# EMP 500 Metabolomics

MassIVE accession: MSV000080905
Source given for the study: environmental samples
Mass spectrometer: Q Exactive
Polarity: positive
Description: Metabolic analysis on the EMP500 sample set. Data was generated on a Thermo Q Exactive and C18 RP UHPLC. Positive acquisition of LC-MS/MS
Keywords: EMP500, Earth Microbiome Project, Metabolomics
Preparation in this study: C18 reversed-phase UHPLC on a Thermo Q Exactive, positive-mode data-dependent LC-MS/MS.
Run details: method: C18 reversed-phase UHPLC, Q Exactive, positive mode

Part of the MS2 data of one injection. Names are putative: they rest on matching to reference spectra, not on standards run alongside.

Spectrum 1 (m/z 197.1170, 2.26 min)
strong (>30%): 133.101 [C10H13+ loss of CH2O2 + H2O] 135.117 [C10H15+ loss of CH2O3] 179.107 [C11H15O2+ loss of H2O] 197.117 [C11H17O3+ (precursor)]
medium (5-30%): 73.029 74.931 91.054 [C7H7+] 93.070 [C7H9+] 95.049 [C6H7O+] 107.086 [C8H11+ loss of C3H6O3] 113.963 133.968 137.096 [C9H13O+ loss of C2H4O2] 151.112 [C10H15O+ loss of CH2O2] 161.096 [C11H13O+ loss of 2 H2O]
Assignment: Loliolide, C11H16O3, [M+H]+, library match (level 2). SMILES CC1(C)CC(O)CC2(C)OC(=O)C=C12 Regioisomers cannot be ruled out by MS2. Belongs to Organoheterocyclic compounds / Benzofurans.

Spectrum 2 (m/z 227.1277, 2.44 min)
strong (>30%): 107.086 [C8H11+] 111.080 [C7H11O+] 153.091 [C9H13O2+ loss of C3H6O2] 169.086 [C9H13O3+ loss of C3H6O] 195.101 [C11H15O3+ loss of CH4O]
medium (5-30%): 83.086 [C6H11+] 84.960 91.054 [C7H7+] 93.070 [C7H9+] 95.049 [C6H7O+] 109.065 [C7H9O+] 109.101 [C8H13+] 125.096 [C8H13O+] 135.080 [C9H11O+ loss of C3H8O3] 149.096 [C10H13O+ loss of C2H6O3] 155.070 [C8H11O3+ loss of C4H8O] 162.007 185.117 [C10H17O3+ loss of C2H2O]
Assignment: Ion C12H19O4+, likely [M+H]+ of C12H18O4; structure open. Class: Keto acids and derivatives.

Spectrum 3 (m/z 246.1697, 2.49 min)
strong (>30%): 205.131
medium (5-30%): 109.102 [C8H13+] 124.087 133.101 [C10H13+] 178.121 182.001 193.122 [C12H17O2+ loss of 2 H2O + NH3] 211.133 [C12H19O3+ loss of H2O + NH3]
weak (<5%): 86.096
Assignment: The ion is C12H24NO4+.

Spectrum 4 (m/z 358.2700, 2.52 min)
strong (>30%): 72.081 [C4H10N+] 86.096 [C5H12N+] 146.117 [C7H16NO2+] 185.165 [C10H21N2O+]
medium (5-30%): 198.185 [C12H24NO+] 213.159 [C11H21N2O2+] 259.203 [C13H27N2O3+ loss of C5H9NO] 323.056
weak (<5%): 199.182
Assignment: Ion C18H36N3O4+, likely [M+H]+ of C18H35N3O4; structure open. Class: Polypeptides.

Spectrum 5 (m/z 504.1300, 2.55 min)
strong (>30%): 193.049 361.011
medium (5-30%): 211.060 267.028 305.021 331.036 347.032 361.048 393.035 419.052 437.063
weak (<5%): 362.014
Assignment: Not annotated.

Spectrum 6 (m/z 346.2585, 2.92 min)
strong (>30%): 109.101 [C8H13+] 155.107 [C9H15O2+] 173.117 [C9H17O3+] 275.200 [C18H27O2+ loss of H9NO3]
medium (5-30%): 67.055 [C5H7+] 69.070 [C5H9+] 81.070 [C6H9+] 83.086 [C6H11+] 93.070 [C7H9+] 95.086 [C7H11+] 97.101 [C7H13+] 107.085 [C8H11+] 119.085 [C9H11+] 125.096 [C8H13O+] 133.101 [C10H13+] 149.132 [C11H17+] 189.112 [C9H17O4+] 195.138
Assignment: Ion C18H36NO5+, likely [M+NH4]+ of C18H32O5; structure open. Class: Fatty Acyls.

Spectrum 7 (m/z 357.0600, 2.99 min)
strong (>30%): 285.039 [C15H9O6+ loss of C3H4O2]
medium (5-30%): 286.042 303.049 [C15H11O7+ loss of C3H2O] 339.050 [C18H11O7+ loss of H2O]
Assignment: The ion is C18H13O8+.

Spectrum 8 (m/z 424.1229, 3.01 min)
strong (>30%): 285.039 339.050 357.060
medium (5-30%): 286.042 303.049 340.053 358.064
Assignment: No annotation.

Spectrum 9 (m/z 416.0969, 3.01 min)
strong (>30%): 285.039 [C15H9O6+] 339.050 [C18H11O7+ loss of C2H7NO2] 398.087 [C20H16NO8+ loss of H2O] 416.097 [C20H18NO9+ (precursor)]
medium (5-30%): 267.064 [C16H11O4+] 295.059 [C17H11O5+] 303.049 [C15H11O7+] 313.070 [C17H13O6+] 327.049 [C17H11O7+ loss of C3H7NO2] 340.053 399.090
weak (<5%): 286.043 357.060 [C18H13O8+ loss of C2H5NO]
Assignment: Ion C20H18NO9+, likely [M+H]+ of C20H17NO9; structure open.
Possible structures for C20H17NO9 [M+H]+ (probability): CC(=O)NCc1c(O)c(C(=O)O)c(C)c2c1OC(=O)c1c(C)cc(O)c(C=O)c1O2 (in silico): 0.16; none of these: 0.84

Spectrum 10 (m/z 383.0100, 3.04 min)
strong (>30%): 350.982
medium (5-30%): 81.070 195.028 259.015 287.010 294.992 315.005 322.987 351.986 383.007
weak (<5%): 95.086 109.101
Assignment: No annotation.

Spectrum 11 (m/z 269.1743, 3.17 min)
strong (>30%): 57.034 [C3H5O+] 67.055 [C5H7+] 79.054 [C6H7+] 81.070 [C6H9+] 88.076 91.054 [C7H7+] 93.070 [C7H9+] 95.086 [C7H11+] 97.065 [C6H9O+] 107.085 [C8H11+] 121.101 [C9H13+] 149.132 [C11H17+] 159.117 [C12H15+] 177.128 [C12H17O+ loss of C3H8O3] 269.174 [C15H25O4+ (precursor)]
medium (5-30%): 69.070 [C5H9+] 83.086 [C6H11+] 133.101 [C10H13+]
Assignment: The ion is C15H25O4+.

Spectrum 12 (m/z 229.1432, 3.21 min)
strong (>30%): 67.055 [C5H7+] 109.101 [C8H13+] 229.143 [C12H21O4+ (precursor)]
medium (5-30%): 57.034 [C3H5O+] 81.070 [C6H9+] 83.086 [C6H11+] 91.054 [C7H7+] 93.070 [C7H9+] 95.085 [C7H11+] 119.085 [C9H11+] 133.101 [C10H13+ loss of C2H8O4] 137.096 [C9H13O+ loss of C3H8O3] 155.107 [C9H15O2+ loss of C3H6O2] 173.117 [C9H17O3+ loss of C3H4O] 215.127 [C11H19O4+ loss of CH2]
weak (<5%): 103.039 [C4H7O3+] 111.080 [C7H11O+]
Assignment: Ion C12H21O4+, likely [M+H]+ of C12H20O4; structure open.

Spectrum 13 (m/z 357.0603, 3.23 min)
strong (>30%): 285.039 [C15H9O6+ loss of C3H4O2] 339.050 [C18H11O7+ loss of H2O]
medium (5-30%): 286.042 303.049 [C15H11O7+ loss of C3H2O]
Assignment: The ion is C18H13O8+.

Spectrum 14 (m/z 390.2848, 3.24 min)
strong (>30%): 69.070 [C5H9+] 81.070 [C6H9+] 99.080 [C6H11O+] 149.023 [C8H5O3+] 193.122 [C12H17O2+] 305.211 [C19H29O3+ loss of CH11NO3] 337.237 [C20H33O4+ loss of 2 H2O + NH3]
medium (5-30%): 67.055 [C5H7+] 93.070 [C7H9+] 95.049 [C6H7O+] 97.065 [C6H9O+] 107.085 [C8H11+] 109.065 [C7H9O+] 121.101 [C9H13+] 147.117 [C11H15+] 225.148 273.184 [C18H25O2+] 291.195 [C18H27O3+ loss of C2H13NO3]
Assignment: The ion is C20H40NO6+. This ion alone may not settle the call.

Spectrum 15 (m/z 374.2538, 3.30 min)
strong (>30%): 69.070 [C5H9+] 74.060 81.034 [C5H5O+] 95.049 [C6H7O+] 97.065 [C6H9O+] 107.086 [C8H11+] 109.065 [C7H9O+] 115.075 [C6H11O2+] 121.065 [C8H9O+] 123.080 [C8H11O+] 125.096 [C8H13O+] 159.080 [C11H11O+] 163.112 [C11H15O+] 193.122 [C12H17O2+] 219.138 251.164 271.169 [C18H23O2+] 289.179 [C18H25O3+ loss of CH11NO3]
Assignment: The ion is C19H36NO6+. Class: Fatty Acyls.

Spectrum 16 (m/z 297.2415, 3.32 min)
strong (>30%): 67.055 [C5H7+] 69.070 [C5H9+] 71.086 [C5H11+] 81.070 [C6H9+] 87.044 [C4H7O2+] 93.070 [C7H9+] 95.085 [C7H11+] 97.065 [C6H9O+] 99.080 [C6H11O+] 107.086 [C8H11+] 109.101 [C8H13+] 125.096 [C8H13O+] 147.117 [C11H15+] 232.928 250.938 279.231 [C18H31O2+ loss of H2O]
medium (5-30%): 97.101 [C7H13+] 163.148 [C12H19+]
Assignment: The ion is C18H33O3+.

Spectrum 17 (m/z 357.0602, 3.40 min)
strong (>30%): 285.039 [C15H9O6+ loss of C3H4O2] 339.050 [C18H11O7+ loss of H2O]
medium (5-30%): 286.042 303.049 [C15H11O7+ loss of C3H2O]
Assignment: The ion is C18H13O8+.

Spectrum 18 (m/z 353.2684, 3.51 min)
strong (>30%): 67.055 [C5H7+] 69.070 [C5H9+] 71.086 [C5H11+] 81.070 [C6H9+] 93.070 [C7H9+] 95.085 [C7H11+] 99.080 [C6H11O+] 107.086 [C8H11+] 109.101 [C8H13+] 121.101 [C9H13+] 135.117 [C10H15+] 147.117 [C11H15+] 243.210 [C18H27+] 261.221 [C18H29O+ loss of C3H8O3] 353.269 [C21H37O4+ (precursor)]
medium (5-30%): 133.101 [C10H13+] 149.132 [C11H17+] 279.231 [C18H31O2+ loss of C3H6O2]
Assignment: The ion is C21H37O4+.

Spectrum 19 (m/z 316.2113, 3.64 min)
strong (>30%): 137.060 [C8H9O2+] 249.148 [C15H21O3+ loss of CH9NO2] 267.159 [C15H23O4+ loss of CH7NO]
medium (5-30%): 107.086 [C8H11+] 111.044 [C6H7O2+] 185.132 [C14H17+] 203.143 [C14H19O+] 213.128 [C15H17O+] 221.153 [C14H21O2+ loss of C2H9NO3] 231.138 [C15H19O2+ loss of CH11NO3] 268.162 281.174 [C16H25O4+ loss of H2O + NH3]
weak (<5%): 81.070 [C6H9+] 175.148 [C13H19+]
Assignment: Ion C16H30NO5+, likely [M+NH4]+ of C16H26O5; structure open.
Possible structures for C16H26O5 [M+NH4]+ (probability): 9-(2-methoxy-3,4-dimethyl-5-oxofuran-2-yl)nonanoic acid, COC1(CCCCCCCCC(=O)O)OC(=O)C(C)=C1C (in silico): 0.10; none of these: 0.90

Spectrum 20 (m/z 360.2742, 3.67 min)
strong (>30%): 55.055 [C4H7+] 67.055 [C5H7+] 69.070 [C5H9+] 79.054 [C6H7+] 81.070 [C6H9+] 83.086 [C6H11+] 93.070 [C7H9+] 95.085 [C7H11+] 97.101 [C7H13+] 107.085 [C8H11+] 109.101 [C8H13+] 121.101 [C9H13+] 125.096 [C8H13O+] 133.101 [C10H13+] 147.117 [C11H15+] 275.200 [C18H27O2+ loss of CH11NO3]
medium (5-30%): 119.085 [C9H11+] 139.112 [C9H15O+]
Assignment: Ion C19H38NO5+, likely [M+NH4]+ of C19H34O5; structure open. Class: Fatty Acyls.

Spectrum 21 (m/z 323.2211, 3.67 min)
strong (>30%): 119.085 [C9H11+] 133.101 [C10H13+] 147.117 [C11H15+] 171.117 [C13H15+] 189.164 [C14H21+] 213.164 [C16H21+] 231.174 [C16H23O+ loss of C3H8O3]
medium (5-30%): 81.070 [C6H9+] 91.054 [C7H7+] 93.070 [C7H9+] 95.085 [C7H11+] 105.070 [C8H9+] 107.085 [C8H11+] 121.101 [C9H13+] 145.101 [C11H13+] 157.101 [C12H13+] 203.179 [C15H23+] 323.221 [C19H31O4+ (precursor)]
Assignment: The ion is C19H31O4+.

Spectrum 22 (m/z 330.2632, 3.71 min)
strong (>30%): 71.086 [C5H11+] 97.101 [C7H13+] 99.080 [C6H11O+] 125.096 [C8H13O+] 189.112 [C9H17O4+] 277.216 [C18H29O2+ loss of 2 H2O + NH3]
medium (5-30%): 67.055 [C5H7+] 81.070 [C6H9+] 83.086 [C6H11+] 93.070 [C7H9+] 95.085 [C7H11+] 107.085 [C8H11+] 151.112 [C10H15O+] 161.132 [C12H17+] 163.112 [C11H15O+] 171.102 [C9H15O3+] 179.143 [C12H19O+] 295.226 [C18H31O3+ loss of H2O + NH3]
Assignment: Ion C18H36NO4+, likely [M+NH4]+ of C18H32O4; structure open. Class: Fatty Acyls.

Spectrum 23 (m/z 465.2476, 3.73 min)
strong (>30%): 57.034 [C3H5O+] 67.055 [C5H7+] 79.054 [C6H7+] 81.070 [C6H9+] 85.028 [C4H5O2+] 91.054 [C7H7+] 93.070 [C7H9+] 95.085 [C7H11+] 97.028 [C5H5O2+] 103.039 [C4H7O3+] 105.070 [C8H9+] 107.085 [C8H11+] 119.085 [C9H11+] 121.101 [C9H13+] 131.085 [C10H11+] 133.101 [C10H13+] 145.101 [C11H13+] 147.117 [C11H15+]
Assignment: The ion is C25H37O8+.

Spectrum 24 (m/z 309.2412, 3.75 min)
strong (>30%): 57.034 [C3H5O+] 67.055 [C5H7+] 69.070 [C5H9+] 79.054 [C6H7+] 81.070 [C6H9+] 83.086 [C6H11+] 93.070 [C7H9+] 95.085 [C7H11+] 107.085 [C8H11+] 109.101 [C8H13+] 119.085 [C9H11+] 121.101 [C9H13+] 133.101 [C10H13+] 135.117 [C10H15+] 147.117 [C11H15+] 149.132 [C11H17+] 187.148 277.216 [C18H29O2+ loss of CH4O]
Assignment: The ion is C19H33O3+.

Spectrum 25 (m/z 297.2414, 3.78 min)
strong (>30%): 67.055 [C5H7+] 71.086 [C5H11+] 81.070 [C6H9+] 93.070 [C7H9+] 95.085 [C7H11+] 97.101 [C7H13+] 99.080 [C6H11O+] 107.086 [C8H11+] 109.101 [C8H13+] 121.101 [C9H13+] 133.065 [C9H9O+] 135.117 [C10H15+] 147.116 [C11H15+] 279.231 [C18H31O2+ loss of H2O]
medium (5-30%): 55.055 [C4H7+] 69.070 [C5H9+] 87.044 [C4H7O2+] 261.222 [C18H29O+ loss of 2 H2O]
Assignment: The ion is C18H33O3+.

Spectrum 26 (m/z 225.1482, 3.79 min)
strong (>30%): 81.034 [C5H5O+] 83.086 [C6H11+] 95.049 [C6H7O+] 193.122 [C12H17O2+ loss of CH4O]
medium (5-30%): 67.054 [C5H7+] 79.054 [C6H7+] 81.070 [C6H9+] 83.049 [C5H7O+] 91.054 [C7H7+] 105.070 [C8H9+] 111.080 [C7H11O+] 119.085 [C9H11+] 129.070 [C10H9+ loss of C3H12O3] 131.085 [C10H11+ loss of C3H10O3] 133.101 [C10H13+ loss of C3H8O3] 147.117 [C11H15+ loss of C2H6O3] 157.101 [C12H13+ loss of CH8O3] 175.112 [C12H15O+ loss of CH6O2]
Assignment: Ion C13H21O3+, likely [M+H]+ of C13H20O3; structure open.
Possible structures for C13H20O3 [M+H]+ (probability): methyl 8-(furan-2-yl)octanoate, COC(=O)CCCCCCCc1ccco1: 0.19; none of these: 0.81

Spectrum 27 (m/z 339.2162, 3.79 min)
strong (>30%): 97.101 [C7H13+] 107.085 [C8H11+] 109.065 [C7H9O+] 125.096 [C8H13O+] 135.080 [C9H11O+] 159.080 [C11H11O+] 163.075 [C10H11O2+] 271.169 [C18H23O2+ loss of CH8O3] 289.179 [C18H25O3+ loss of CH6O2] 321.205 [C19H29O4+ loss of H2O]
medium (5-30%): 57.034 [C3H5O+] 67.054 [C5H7+] 79.054 [C6H7+] 81.070 [C6H9+] 95.049 [C6H7O+] 121.065 [C8H9O+] 163.112 [C11H15O+] 233.153 [C15H21O2+]
Assignment: The ion is C19H31O5+.

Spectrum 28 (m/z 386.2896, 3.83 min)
strong (>30%): 67.054 [C5H7+] 69.070 [C5H9+] 81.070 [C6H9+] 93.070 [C7H9+] 95.085 [C7H11+] 107.085 [C8H11+] 109.101 [C8H13+] 121.101 [C9H13+] 133.101 [C10H13+] 135.117 [C10H15+]
medium (5-30%): 57.070 [C4H9+] 79.054 [C6H7+] 83.085 [C6H11+] 97.101 [C7H13+] 109.065 [C7H9O+] 119.085 [C9H11+] 131.085 [C10H11+] 349.310
Assignment: Ion C21H40NO5+, likely [M+NH4]+ of C21H36O5; structure open.

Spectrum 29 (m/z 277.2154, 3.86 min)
strong (>30%): 81.070 [C6H9+] 93.070 [C7H9+] 95.085 [C7H11+] 107.085 [C8H11+] 121.101 [C9H13+] 135.117 [C10H15+] 277.215 [C18H29O2+ (precursor)]
medium (5-30%): 67.055 [C5H7+] 69.070 [C5H9+] 79.054 [C6H7+] 105.070 [C8H9+] 109.101 [C8H13+] 119.086 [C9H11+] 133.101 [C10H13+] 135.080 [C9H11O+] 147.117 [C11H15+] 149.132 [C11H17+] 259.206 [C18H27O+ loss of H2O]
Assignment: The ion is C18H29O2+.
